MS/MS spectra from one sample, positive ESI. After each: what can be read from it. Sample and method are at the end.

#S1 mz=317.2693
LARGE, 15-100%: m/z 55.0551 [C4H7+]; 57.0711; 67.0550 [C5H7+]; 69.0708 [C5H9+]; 79.0554; 81.0707 [C6H9+]; 83.0863 [C6H11+]; 91.0553 [C7H7+]; 93.0708 [C7H9+]; 95.0861 [C7H11+]; 97.1017 [C7H13+]; 105.0710 [C8H9+]; 109.1025; 111.1174 [C8H15+]; 119.0866 [C9H11+]; 125.1334 [C9H17+]; 135.1175 [C10H15+]; 245.2272 [C18H29+ loss of H8O4]; 263.2371 [C18H31O+ loss of 3 H2O]; 281.2477 [C18H33O2+ loss of 2 H2O]; 299.2577 [C18H35O3+ loss of H2O]; 300.2630
Call: C18H37O4+; most likely C18H36O4 as [M+H]+. No structure assigned. Class: Fatty Acyls. Estimated probability 0.97. RT 180 s.

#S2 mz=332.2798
LARGE, 15-100%: m/z 67.0550 [C5H7+]; 81.0706 [C6H9+]; 95.0860 [C7H11+]; 279.2317 [C18H31O2+ loss of 2 H2O + NH3]; 297.2426 [C18H33O3+ loss of H2O + NH3]
SMALL, 0-15%: m/z 55.0551 [C4H7+]; 69.0709 [C5H9+]; 79.0549 [C6H7+]; 93.0706; 99.0810; 109.1016 [C8H13+]; 113.0965 [C7H13O+]; 123.1171 [C9H15+]; 149.1328 [C11H17+]; 173.1174 [C9H17O3+]; 261.2218 [C18H29O+ loss of H9NO3]; 297.2775; 315.2538 [C18H35O4+ loss of NH3]
Call: C18H38NO4+; most likely C18H34O4 as [M+NH4]+. No structure assigned. Class: Fatty Acyls. Estimated probability 0.95. RT 177 s.

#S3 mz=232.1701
LARGE, 15-100%: m/z 174.1279 [C12H16N+ loss of C3H6O]; 232.1698 [C15H22NO+ (precursor)]
SMALL, 0-15%: m/z 118.0653 [C8H8N+]; 132.0809 [C9H10N+]; 144.0809 [C10H10N+ loss of C5H12O]; 145.0890; 158.0961 [C11H12N+ loss of C4H10O]; 159.1045
Call: C15H22NO+; most likely C15H21NO as [M+H]+. No structure assigned. Estimated probability 0.89. RT 184 s.

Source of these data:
Source: Homo sapiens
Instrument: Thermo Q Exactive HF hybrid Orbitrap
Preparation in this study: Stool polar metabolite extraction at 10 mg/mL; HILIC (SeQuant ZIC-pHILIC) LC-MS/MS on Thermo Q Exactive HF with data-dependent acquisition.
Study design: Global polar stool metabolomics in children at high risk of peanut allergy, comparing those who developed peanut allergy with those who stayed tolerant. Stool was sampled in infancy and again in mid-childhood from the same children.
Material: feces
Clinical group: peanut allergic
Run details: chromatography: HILIC; SeQuant ZIC-pHILIC (150 x 2.1 mm,5um); allergic infant: Allergic 8 yrs
Data set: Stool global metabolite levels in peanut allergy (Part 2)
